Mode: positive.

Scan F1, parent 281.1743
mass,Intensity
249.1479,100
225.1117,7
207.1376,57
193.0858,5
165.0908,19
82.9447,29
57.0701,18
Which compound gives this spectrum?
Ion formula C16H25O4+; adduct and structure open. Confidence 1.00. Retention 10.3 min.
Annotated peaks: 249.1479: C15H21O3+ (loss of CH4O); 225.1117: C12H17O4+ (loss of C4H8); 207.1376: C13H19O2+ (loss of C3H6O2); 193.0858: C11H13O3+ (loss of C5H12O); 165.0908: C10H13O2+ (loss of C6H12O2); 57.0701: C4H9+

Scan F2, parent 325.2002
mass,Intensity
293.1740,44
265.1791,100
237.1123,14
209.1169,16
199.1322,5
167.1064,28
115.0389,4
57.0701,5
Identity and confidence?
Ion C18H29O5+, likely [M+H]+ of C18H28O5; structure open. Confidence 0.90. Retention 10.4 min.
Annotated peaks: 293.1740: C17H25O4+ (loss of CH4O); 265.1791: C16H25O3+ (loss of C2H4O2); 237.1123: C13H17O4+ (loss of C5H12O); 209.1169: C12H17O3+ (loss of C6H12O2); 199.1322: C11H19O3+ (loss of C7H10O2); 167.1064: C10H15O2+ (loss of C8H14O3); 115.0389: C5H7O3+; 57.0701: C4H9+

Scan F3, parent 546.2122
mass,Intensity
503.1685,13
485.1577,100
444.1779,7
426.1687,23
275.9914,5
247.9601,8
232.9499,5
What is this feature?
No annotation. Retention 10.9 min.

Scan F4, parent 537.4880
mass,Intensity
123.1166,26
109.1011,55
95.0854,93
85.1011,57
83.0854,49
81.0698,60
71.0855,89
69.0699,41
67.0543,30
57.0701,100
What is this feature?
Best ion formula, uncertain: C34H65O4+. Retention 10.6 min.
Annotated peaks: 123.1166: C9H15+; 109.1011: C8H13+; 95.0854: C7H11+; 85.1011: C6H13+; 83.0854: C6H11+; 81.0698: C6H9+; 71.0855: C5H11+; 69.0699: C5H9+; 67.0543: C5H7+; 57.0701: C4H9+

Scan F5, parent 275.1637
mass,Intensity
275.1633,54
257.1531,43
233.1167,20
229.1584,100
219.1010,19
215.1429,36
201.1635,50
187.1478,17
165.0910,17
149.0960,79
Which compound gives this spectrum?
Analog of Terrecyclic Acid (C=C1C(=O)CC2C3CCC(C(=O)O)C12CC3(C)C); mass difference +26.0157, +C2H2. Likely C17H22O3, observed as [M+H]+. The formula is firmer than the structure. Retention 11.2 min.
Annotated peaks: 275.1633: C17H23O3+ precursor; 257.1531: C17H21O2+ (loss of H2O); 229.1584: C16H21O+ (loss of CH2O2); 219.1010: C13H15O3+ (loss of C4H8); 215.1429: C15H19O+ (loss of C2H4O2); 201.1635: C15H21+ (loss of C2H2O3); 187.1478: C14H19+ (loss of C3H4O3); 165.0910: C10H13O2+ (loss of C7H10O); 149.0960: C10H13O+ (loss of C7H10O2)

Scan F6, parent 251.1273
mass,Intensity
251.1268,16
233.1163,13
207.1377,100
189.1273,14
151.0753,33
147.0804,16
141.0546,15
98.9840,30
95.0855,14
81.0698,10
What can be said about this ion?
Ion formula C14H19O4+; adduct and structure open. Confidence 0.95. Retention 10.3 min.
Annotated peaks: 251.1268: C14H19O4+ precursor; 233.1163: C14H17O3+ (loss of H2O); 207.1377: C13H19O2+ (loss of CO2); 189.1273: C13H17O+ (loss of CH2O3); 151.0753: C9H11O2+ (loss of C5H8O2); 147.0804: C10H11O+ (loss of C4H8O3); 141.0546: C7H9O3+ (loss of C7H10O); 95.0855: C7H11+ (loss of C7H8O4); 81.0698: C6H9+ (loss of C8H10O4)

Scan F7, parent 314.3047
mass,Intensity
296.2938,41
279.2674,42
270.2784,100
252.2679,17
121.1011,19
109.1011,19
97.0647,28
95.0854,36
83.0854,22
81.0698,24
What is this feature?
Ion formula C19H40NO2+; adduct and structure open. Confidence 0.99. Retention 10.7 min.
Annotated peaks: 296.2938: C19H38NO+ (loss of H2O); 279.2674: C19H35O+ (loss of H2O + NH3); 270.2784: C17H36NO+ (loss of C2H4O); 252.2679: C17H34N+ (loss of C2H6O2); 121.1011: C9H13+ (loss of C10H27NO2); 109.1011: C8H13+; 97.0647: C6H9O+; 95.0854: C7H11+; 83.0854: C6H11+; 81.0698: C6H9+

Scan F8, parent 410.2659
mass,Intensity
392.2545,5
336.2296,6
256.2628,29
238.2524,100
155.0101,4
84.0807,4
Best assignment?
[M+H]+ of LPE O-14:1, C19H40NO6P. Confidence 0.93. Retention 10.9 min.
Annotated peaks: 392.2545: C19H39NO5P+ (loss of H2O); 336.2296: C16H35NO4P+ (loss of C3H6O2); 256.2628: C16H34NO+ (loss of C3H7O5P); 238.2524: C16H32N+ (loss of C3H9O6P); 155.0101: C3H8O5P+; 84.0807: C5H10N+

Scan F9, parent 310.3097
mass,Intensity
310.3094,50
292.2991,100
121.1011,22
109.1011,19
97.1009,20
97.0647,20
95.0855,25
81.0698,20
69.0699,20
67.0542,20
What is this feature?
Ion formula C20H40NO+; adduct and structure open. Confidence 0.99. Retention 11.1 min.
Annotated peaks: 310.3094: C20H40NO+ precursor; 292.2991: C20H38N+ (loss of H2O); 121.1011: C9H13+ (loss of C11H27NO); 109.1011: C8H13+; 97.1009: C7H13+; 97.0647: C6H9O+; 95.0855: C7H11+; 81.0698: C6H9+; 69.0699: C5H9+; 67.0542: C5H7+

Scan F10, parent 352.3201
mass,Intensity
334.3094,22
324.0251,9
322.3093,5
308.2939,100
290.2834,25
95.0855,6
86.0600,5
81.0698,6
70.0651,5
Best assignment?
Ion formula C22H42NO2+; adduct and structure open. Confidence 0.98. Retention 10.7 min.
Annotated peaks: 334.3094: C22H40NO+ (loss of H2O); 322.3093: C21H40NO+ (loss of CH2O); 308.2939: C20H38NO+ (loss of C2H4O); 290.2834: C20H36N+ (loss of C2H6O2); 95.0855: C7H11+; 86.0600: C4H8NO+; 81.0698: C6H9+; 70.0651: C4H8N+

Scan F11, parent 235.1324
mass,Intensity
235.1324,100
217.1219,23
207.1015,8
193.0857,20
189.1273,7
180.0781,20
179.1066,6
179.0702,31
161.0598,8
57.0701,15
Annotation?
Ion formula C14H19O3+; adduct and structure open. Confidence 1.00. Retention 10.3 min.
Annotated peaks: 235.1324: C14H19O3+ precursor; 217.1219: C14H17O2+ (loss of H2O); 207.1015: C12H15O3+ (loss of C2H4); 193.0857: C11H13O3+ (loss of C3H6); 189.1273: C13H17O+ (loss of CH2O2); 180.0781: C10H12O3+•; 179.1066: C11H15O2+ (loss of C3H4O); 179.0702: C10H11O3+ (loss of C4H8); 161.0598: C10H9O2+ (loss of C4H10O); 57.0701: C4H9+ (loss of C10H10O3)

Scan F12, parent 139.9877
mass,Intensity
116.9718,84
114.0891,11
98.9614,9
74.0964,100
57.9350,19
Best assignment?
Unknown. Retention 10.8 min.

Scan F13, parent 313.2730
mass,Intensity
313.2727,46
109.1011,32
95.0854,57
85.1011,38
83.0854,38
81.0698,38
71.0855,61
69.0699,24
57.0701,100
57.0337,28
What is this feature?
Ion formula C19H37O3+; adduct and structure open. Likely class: Glycerolipids. Possibly formed in the source. Confidence 1.00. Retention 11.3 min.
Annotated peaks: 313.2727: C19H37O3+ precursor; 109.1011: C8H13+; 95.0854: C7H11+; 85.1011: C6H13+; 83.0854: C6H11+; 81.0698: C6H9+; 71.0855: C5H11+; 69.0699: C5H9+; 57.0701: C4H9+; 57.0337: C3H5O+

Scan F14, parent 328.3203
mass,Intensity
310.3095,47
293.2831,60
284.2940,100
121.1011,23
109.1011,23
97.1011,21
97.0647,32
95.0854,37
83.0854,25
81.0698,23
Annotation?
Ion C20H42NO2+, likely [M+H]+ of C20H41NO2; structure open. Confidence 0.77. Retention 11.1 min.
Annotated peaks: 310.3095: C20H40NO+ (loss of H2O); 293.2831: C20H37O+ (loss of H2O + NH3); 284.2940: C18H38NO+ (loss of C2H4O); 121.1011: C9H13+; 109.1011: C8H13+; 97.1011: C7H13+; 97.0647: C6H9O+; 95.0854: C7H11+; 83.0854: C6H11+; 81.0698: C6H9+

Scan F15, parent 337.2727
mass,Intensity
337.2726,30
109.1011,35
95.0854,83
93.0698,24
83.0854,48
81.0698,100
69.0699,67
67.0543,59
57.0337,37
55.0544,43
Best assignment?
Ion formula C21H37O3+; adduct and structure open. Possibly formed in the source. Confidence 1.00. Retention 10.9 min.
Annotated peaks: 337.2726: C21H37O3+ precursor; 109.1011: C8H13+; 95.0854: C7H11+; 93.0698: C7H9+; 83.0854: C6H11+; 81.0698: C6H9+; 69.0699: C5H9+; 67.0543: C5H7+; 57.0337: C3H5O+; 55.0544: C4H7+

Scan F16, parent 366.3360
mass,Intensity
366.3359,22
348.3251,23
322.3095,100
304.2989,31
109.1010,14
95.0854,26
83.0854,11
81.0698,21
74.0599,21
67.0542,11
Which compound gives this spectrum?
Ion formula C23H44NO2+; adduct and structure open. Confidence 0.98. Retention 10.6 min.
Annotated peaks: 366.3359: C23H44NO2+ precursor; 348.3251: C23H42NO+ (loss of H2O); 322.3095: C21H40NO+ (loss of C2H4O); 304.2989: C21H38N+ (loss of C2H6O2); 109.1010: C8H13+; 95.0854: C7H11+; 83.0854: C6H11+; 81.0698: C6H9+; 74.0599: C3H8NO+; 67.0542: C5H7+

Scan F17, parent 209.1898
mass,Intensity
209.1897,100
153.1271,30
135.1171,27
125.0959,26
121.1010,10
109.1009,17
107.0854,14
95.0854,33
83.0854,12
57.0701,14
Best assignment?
Ion formula C14H25O+; adduct and structure open. Confidence 1.00. Retention 10.5 min.
Structure candidates for C14H26O2 [M+H-H2O]+, most likely first: 2,4,7,9-Tetramethyl-5-decyne-4,7-diol, CC(C)CC(C)(O)C#CC(C)(O)CC(C)C: 0.30; none of these: 0.70
Annotated peaks: 209.1897: C14H25O+ precursor; 153.1271: C10H17O+ (loss of C4H8); 135.1171: C10H15+ (loss of C4H10O); 125.0959: C8H13O+ (loss of C6H12); 121.1010: C9H13+ (loss of C5H12O); 109.1009: C8H13+ (loss of C6H12O); 107.0854: C8H11+ (loss of C6H14O); 95.0854: C7H11+ (loss of C7H14O); 83.0854: C6H11+ (loss of C8H14O); 57.0701: C4H9+ (loss of C10H16O)

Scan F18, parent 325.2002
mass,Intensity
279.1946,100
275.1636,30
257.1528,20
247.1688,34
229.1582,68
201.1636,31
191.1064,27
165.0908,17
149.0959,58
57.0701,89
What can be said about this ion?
Ion C18H29O5+, likely [M+H]+ of C18H28O5; structure open. Confidence 0.96. Retention 11.2 min.
Annotated peaks: 279.1946: C17H27O3+ (loss of CH2O2); 275.1636: C17H23O3+ (loss of CH6O2); 257.1528: C17H21O2+ (loss of CH8O3); 247.1688: C16H23O2+ (loss of C2H6O3); 229.1582: C16H21O+ (loss of C2H8O4); 201.1636: C15H21+ (loss of C3H8O5); 191.1064: C12H15O2+ (loss of C6H14O3); 165.0908: C10H13O2+ (loss of C8H16O3); 149.0959: C10H13O+ (loss of C8H16O4); 57.0701: C4H9+

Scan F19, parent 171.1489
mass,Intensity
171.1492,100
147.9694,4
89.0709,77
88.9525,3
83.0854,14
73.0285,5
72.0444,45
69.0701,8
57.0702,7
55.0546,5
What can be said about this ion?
Ion C9H19N2O+, likely [M+H]+ of C9H18N2O; structure open. Confidence 0.94. Retention 10.3 min.
Structure candidates for C9H18N2O [M+H]+, most likely first: 3-Cyclohexyl-1,1-dimethylurea, CN(C)C(=O)NC1CCCCC1: 0.35; none of these: 0.65
Annotated peaks: 171.1492: C9H19N2O+ precursor; 89.0709: C3H9N2O+ (loss of C6H10); 83.0854: C6H11+ (loss of C3H8N2O); 72.0444: C3H6NO+ (loss of C6H13N); 69.0701: C5H9+ (loss of C4H10N2O); 57.0702: C4H9+ (loss of C5H10N2O); 55.0546: C4H7+ (loss of C5H12N2O)

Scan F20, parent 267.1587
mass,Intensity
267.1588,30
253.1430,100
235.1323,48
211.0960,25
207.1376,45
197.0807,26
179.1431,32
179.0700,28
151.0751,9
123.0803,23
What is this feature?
Ion C15H23O4+, likely [M+H]+ of C15H22O4; structure open. Confidence 0.92. Retention 10.5 min.
Annotated peaks: 267.1588: C15H23O4+ precursor; 253.1430: C14H21O4+ (loss of CH2); 235.1323: C14H19O3+ (loss of CH4O); 211.0960: C11H15O4+ (loss of C4H8); 207.1376: C13H19O2+ (loss of C2H4O2); 197.0807: C10H13O4+ (loss of C5H10); 179.1431: C12H19O+ (loss of C3H4O3); 179.0700: C10H11O3+ (loss of C5H12O); 151.0751: C9H11O2+ (loss of C6H12O2); 123.0803: C8H11O+ (loss of C7H12O3)

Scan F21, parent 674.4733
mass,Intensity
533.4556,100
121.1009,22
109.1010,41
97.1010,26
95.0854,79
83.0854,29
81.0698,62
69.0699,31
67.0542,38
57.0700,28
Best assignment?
Lipid: PE 31:2 (C36H68NO8P, [M+H]+). Only the total of carbons and double bonds is known. Retention 11.2 min.
Annotated peaks: 533.4556: C34H61O4+ (loss of C2H8NO4P); 121.1009: C9H13+; 109.1010: C8H13+; 97.1010: C7H13+; 95.0854: C7H11+; 83.0854: C6H11+; 81.0698: C6H9+; 69.0699: C5H9+; 67.0542: C5H7+; 57.0700: C4H9+

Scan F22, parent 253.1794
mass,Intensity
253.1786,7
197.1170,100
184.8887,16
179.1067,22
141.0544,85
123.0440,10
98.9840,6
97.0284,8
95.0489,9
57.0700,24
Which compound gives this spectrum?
Ion C15H25O3+, likely [M+H]+ of C15H24O3; structure open. Confidence 0.92. Retention 11.0 min.
Structure candidates for C15H24O3 [M+H]+, most likely first: 5,7-ditert-butyl-8-oxabicyclo[3.2.1]octane-3,6-dione, CC(C)(C)C1C(=O)C2(C(C)(C)C)CC(=O)CC1O2: 0.09; CC(C)(C)CC(=O)C=CC=CC(=O)OC(C)(C)C (in silico): 0.04; none of these: 0.87
Annotated peaks: 253.1786: C15H25O3+ precursor; 197.1170: C11H17O3+ (loss of C4H8); 179.1067: C11H15O2+ (loss of C4H10O); 141.0544: C7H9O3+ (loss of C8H16); 123.0440: C7H7O2+ (loss of C8H18O); 97.0284: C5H5O2+ (loss of C10H20O); 95.0489: C6H7O+ (loss of C9H18O2); 57.0700: C4H9+ (loss of C11H16O3)

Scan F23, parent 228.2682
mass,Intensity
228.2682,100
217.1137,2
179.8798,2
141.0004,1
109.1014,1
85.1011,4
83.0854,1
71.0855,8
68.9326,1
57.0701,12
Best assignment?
Ion formula C15H34N+; adduct and structure open. Likely class: Organonitrogen compounds. Confidence 1.00. Retention 10.3 min.
Annotated peaks: 228.2682: C15H34N+ precursor; 85.1011: C6H13+ (loss of C9H21N); 83.0854: C6H11+ (loss of C9H23N); 71.0855: C5H11+ (loss of C10H23N); 57.0701: C4H9+ (loss of C11H25N)

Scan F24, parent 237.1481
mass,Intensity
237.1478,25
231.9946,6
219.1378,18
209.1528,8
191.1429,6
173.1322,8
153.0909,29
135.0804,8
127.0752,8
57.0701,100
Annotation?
Ion formula C14H21O3+; adduct and structure open. Confidence 0.99. Retention 11.1 min.
Annotated peaks: 237.1478: C14H21O3+ precursor; 219.1378: C14H19O2+ (loss of H2O); 209.1528: C13H21O2+ (loss of CO); 191.1429: C13H19O+ (loss of CH2O2); 173.1322: C13H17+ (loss of CH2O2 + H2O); 153.0909: C9H13O2+ (loss of C5H8O); 135.0804: C9H11O+ (loss of C5H10O2); 127.0752: C7H11O2+ (loss of C7H10O); 57.0701: C4H9+ (loss of C10H12O3)

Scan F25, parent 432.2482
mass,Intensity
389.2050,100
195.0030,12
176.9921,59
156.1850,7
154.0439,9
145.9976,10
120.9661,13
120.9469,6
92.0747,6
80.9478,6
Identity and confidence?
Ion formula C19H40NNaO6P+; adduct and structure open. Likely class: Glycerophospholipids. Confidence 0.98. Retention 10.7 min.
Annotated peaks: 389.2050: C17H35NaO6P+ (loss of C2H5N); 195.0030: C3H9NaO6P+; 176.9921: C3H7NaO5P+; 145.9976: C2H6NNaO3P+

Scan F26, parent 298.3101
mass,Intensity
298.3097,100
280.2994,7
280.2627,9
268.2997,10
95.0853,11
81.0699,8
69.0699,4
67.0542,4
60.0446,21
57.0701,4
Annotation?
Ion formula C19H40NO+; adduct and structure open. Confidence 1.00. Retention 11.2 min.
Annotated peaks: 298.3097: C19H40NO+ precursor; 280.2994: C19H38N+ (loss of H2O); 268.2997: C18H38N+ (loss of CH2O); 95.0853: C7H11+; 81.0699: C6H9+; 69.0699: C5H9+; 67.0542: C5H7+; 60.0446: C2H6NO+; 57.0701: C4H9+

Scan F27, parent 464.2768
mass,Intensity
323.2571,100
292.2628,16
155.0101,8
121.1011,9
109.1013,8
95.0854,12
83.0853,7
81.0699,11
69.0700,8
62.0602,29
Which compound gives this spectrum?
Lipid: LPE 17:2 (C22H42NO7P, [M+H]+). Retention 10.5 min.
Annotated peaks: 323.2571: C20H35O3+ (loss of C2H8NO4P); 292.2628: C19H34NO+ (loss of C3H9O6P); 155.0101: C3H8O5P+; 121.1011: C9H13+; 109.1013: C8H13+; 95.0854: C7H11+; 83.0853: C6H11+; 81.0699: C6H9+; 69.0700: C5H9+; 62.0602: C2H8NO+

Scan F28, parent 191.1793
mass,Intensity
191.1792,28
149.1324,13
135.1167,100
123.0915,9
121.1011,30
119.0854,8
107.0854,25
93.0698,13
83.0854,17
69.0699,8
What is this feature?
Ion formula C14H23+; adduct and structure open. Confidence 1.00. Retention 10.4 min.
Annotated peaks: 191.1792: C14H23+ precursor; 149.1324: C11H17+ (loss of C3H6); 135.1167: C10H15+ (loss of C4H8); 121.1011: C9H13+ (loss of C5H10); 119.0854: C9H11+ (loss of C5H12); 107.0854: C8H11+ (loss of C6H12); 93.0698: C7H9+ (loss of C7H14); 83.0854: C6H11+ (loss of C8H12); 69.0699: C5H9+ (loss of C9H14)

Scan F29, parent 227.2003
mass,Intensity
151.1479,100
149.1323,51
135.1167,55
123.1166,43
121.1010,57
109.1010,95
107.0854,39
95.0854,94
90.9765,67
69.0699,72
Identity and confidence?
Ion formula C14H27O2+; adduct and structure open. Confidence 1.00. Retention 10.6 min.
Annotated peaks: 151.1479: C11H19+ (loss of C3H8O2); 149.1323: C11H17+ (loss of C3H10O2); 123.1166: C9H15+ (loss of C5H12O2); 121.1010: C9H13+ (loss of C5H14O2); 109.1010: C8H13+ (loss of C6H14O2); 107.0854: C8H11+ (loss of C6H16O2); 95.0854: C7H11+ (loss of C7H16O2); 69.0699: C5H9+ (loss of C9H18O2)

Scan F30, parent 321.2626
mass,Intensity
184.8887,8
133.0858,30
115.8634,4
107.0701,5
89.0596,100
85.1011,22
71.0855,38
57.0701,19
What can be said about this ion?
Ion C17H37O5+, likely [M+H]+ of C17H36O5; structure open. Likely class: Organooxygen compounds. Confidence 0.97. Retention 11.2 min.
Structure candidates for C17H36O5 [M+H]+, most likely first: 2-[2-[2-(2-nonoxyethoxy)ethoxy]ethoxy]ethanol, CCCCCCCCCOCCOCCOCCOCCO: 0.30; 2-[2-[2-[2-(7-methyloctoxy)ethoxy]ethoxy]ethoxy]ethanol, CC(C)CCCCCCOCCOCCOCCOCCO: 0.04; none of these: 0.66
Annotated peaks: 107.0701: C4H11O3+; 85.1011: C6H13+; 71.0855: C5H11+; 57.0701: C4H9+

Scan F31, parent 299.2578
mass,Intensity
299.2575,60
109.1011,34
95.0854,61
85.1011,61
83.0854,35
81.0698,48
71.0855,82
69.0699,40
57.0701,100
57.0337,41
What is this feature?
Ion formula C18H35O3+; adduct and structure open. Likely class: Glycerolipids. Confidence 1.00. Retention 10.6 min.
Annotated peaks: 299.2575: C18H35O3+ precursor; 109.1011: C8H13+ (loss of C10H22O3); 95.0854: C7H11+; 85.1011: C6H13+; 83.0854: C6H11+; 81.0698: C6H9+; 71.0855: C5H11+; 69.0699: C5H9+; 57.0701: C4H9+; 57.0337: C3H5O+

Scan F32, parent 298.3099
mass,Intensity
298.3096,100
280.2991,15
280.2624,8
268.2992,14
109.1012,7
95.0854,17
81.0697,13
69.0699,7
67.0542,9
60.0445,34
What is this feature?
Ion formula C19H40NO+; adduct and structure open. Confidence 1.00. Retention 10.7 min.
Annotated peaks: 298.3096: C19H40NO+ precursor; 280.2991: C19H38N+ (loss of H2O); 268.2992: C18H38N+ (loss of CH2O); 109.1012: C8H13+ (loss of C11H27NO); 95.0854: C7H11+; 81.0697: C6H9+; 69.0699: C5H9+; 67.0542: C5H7+; 60.0445: C2H6NO+

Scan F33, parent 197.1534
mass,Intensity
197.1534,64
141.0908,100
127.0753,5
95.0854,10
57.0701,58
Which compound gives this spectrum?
Ion C12H21O2+, likely [M+H]+ of C12H20O2; structure open. Confidence 0.93. Retention 10.9 min.
Structure candidates for C12H20O2 [M+H]+, most likely first: 2-tert-butyl-5,5-dimethylcyclohexane-1,3-dione, CC1(C)CC(=O)C(C(C)(C)C)C(=O)C1: 0.44; 5,5-dimethyl-3-(2-methylpropoxy)cyclohex-2-en-1-one, CC(C)COC1=CC(=O)CC(C)(C)C1: 0.06; none of these: 0.50
Annotated peaks: 197.1534: C12H21O2+ precursor; 141.0908: C8H13O2+ (loss of C4H8); 127.0753: C7H11O2+ (loss of C5H10); 95.0854: C7H11+ (loss of C5H10O2); 57.0701: C4H9+ (loss of C8H12O2)

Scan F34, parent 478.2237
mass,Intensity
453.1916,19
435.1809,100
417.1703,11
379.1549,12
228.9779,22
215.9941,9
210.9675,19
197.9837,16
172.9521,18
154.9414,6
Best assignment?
Unassigned. Retention 10.7 min.

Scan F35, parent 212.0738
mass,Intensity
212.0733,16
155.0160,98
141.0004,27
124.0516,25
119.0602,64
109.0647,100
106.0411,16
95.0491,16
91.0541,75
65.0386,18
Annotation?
Ion formula C10H14NO2S+; adduct and structure open. Likely class: Benzene and substituted derivatives. Confidence 0.99. Retention 10.8 min.
Annotated peaks: 212.0733: C10H14NO2S+ precursor; 155.0160: C7H7O2S+ (loss of C3H7N); 141.0004: C6H5O2S+ (loss of C4H9N); 124.0516: C7H8O2+•; 109.0647: C7H9O+ (loss of C3H5NOS); 106.0411: C7H6O+•; 95.0491: C6H7O+ (loss of C4H7NOS); 91.0541: C7H7+ (loss of C3H7NO2S); 65.0386: C5H5+ (loss of C5H9NO2S)

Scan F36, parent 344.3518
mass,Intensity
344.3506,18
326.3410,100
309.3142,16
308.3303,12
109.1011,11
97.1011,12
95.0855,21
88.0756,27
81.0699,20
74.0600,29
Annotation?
Best ion formula, uncertain: C21H46NO2+. Confidence 0.89. Retention 11.3 min.
Annotated peaks: 344.3506: C21H46NO2+ precursor; 326.3410: C21H44NO+ (loss of H2O); 309.3142: C21H41O+ (loss of H2O + NH3); 308.3303: C21H42N+ (loss of 2 H2O); 109.1011: C8H13+; 97.1011: C7H13+; 95.0855: C7H11+; 88.0756: C4H10NO+; 81.0699: C6H9+; 74.0600: C3H8NO+

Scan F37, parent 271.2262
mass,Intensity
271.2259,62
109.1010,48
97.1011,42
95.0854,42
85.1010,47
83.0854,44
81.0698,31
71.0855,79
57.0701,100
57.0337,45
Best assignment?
Ion formula C16H31O3+; adduct and structure open. Confidence 1.00. Retention 10.9 min.
Annotated peaks: 271.2259: C16H31O3+ precursor; 109.1010: C8H13+ (loss of C8H18O3); 97.1011: C7H13+ (loss of C9H18O3); 95.0854: C7H11+ (loss of C9H20O3); 85.1010: C6H13+ (loss of C10H18O3); 83.0854: C6H11+ (loss of C10H20O3); 81.0698: C6H9+ (loss of C10H22O3); 71.0855: C5H11+; 57.0701: C4H9+; 57.0337: C3H5O+

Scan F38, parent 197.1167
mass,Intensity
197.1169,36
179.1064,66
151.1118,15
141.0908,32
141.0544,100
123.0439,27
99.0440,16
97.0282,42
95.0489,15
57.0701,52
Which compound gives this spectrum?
Ion formula C11H17O3+; adduct and structure open. Confidence 1.00. Retention 11.0 min.
Annotated peaks: 197.1169: C11H17O3+ precursor; 179.1064: C11H15O2+ (loss of H2O); 151.1118: C10H15O+ (loss of CH2O2); 141.0908: C8H13O2+ (loss of C3H4O); 141.0544: C7H9O3+ (loss of C4H8); 123.0439: C7H7O2+ (loss of C4H10O); 99.0440: C5H7O2+ (loss of C6H10O); 97.0282: C5H5O2+ (loss of C6H12O); 95.0489: C6H7O+ (loss of C5H10O2); 57.0701: C4H9+ (loss of C7H8O3)

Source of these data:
Organism or sample type: Bacteroides thetaiotaomicron
Preparation in this study: Bacterial cultures grown anaerobically in minimal medium with alkyne palmitic acid or 13C-labelled precursors; lipids analysed by LC-MS/MS on Q Exactive HF (ddMS2) and TSQ Quantis (PRM), positive mode.
Study design: Gut bacterium Bacteroides thetaiotaomicron was grown with alkyne-labelled palmitic acid to trace its sphingolipids to mouse host tissues. Wild-type and a sphingolipid-null mutant were compared for lipid transfer and effects on skin. These runs are bacterial culture MS analyses with isotope-labelled and alkyne-labelled precursors.
Genotype: wild type
Method: positive mode, data-dependent MS2
Strain: VPI-5482
Treatment: alkyne palmitic acid
Dataset: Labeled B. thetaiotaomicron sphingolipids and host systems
Tags: Metabolomics, Microbiome
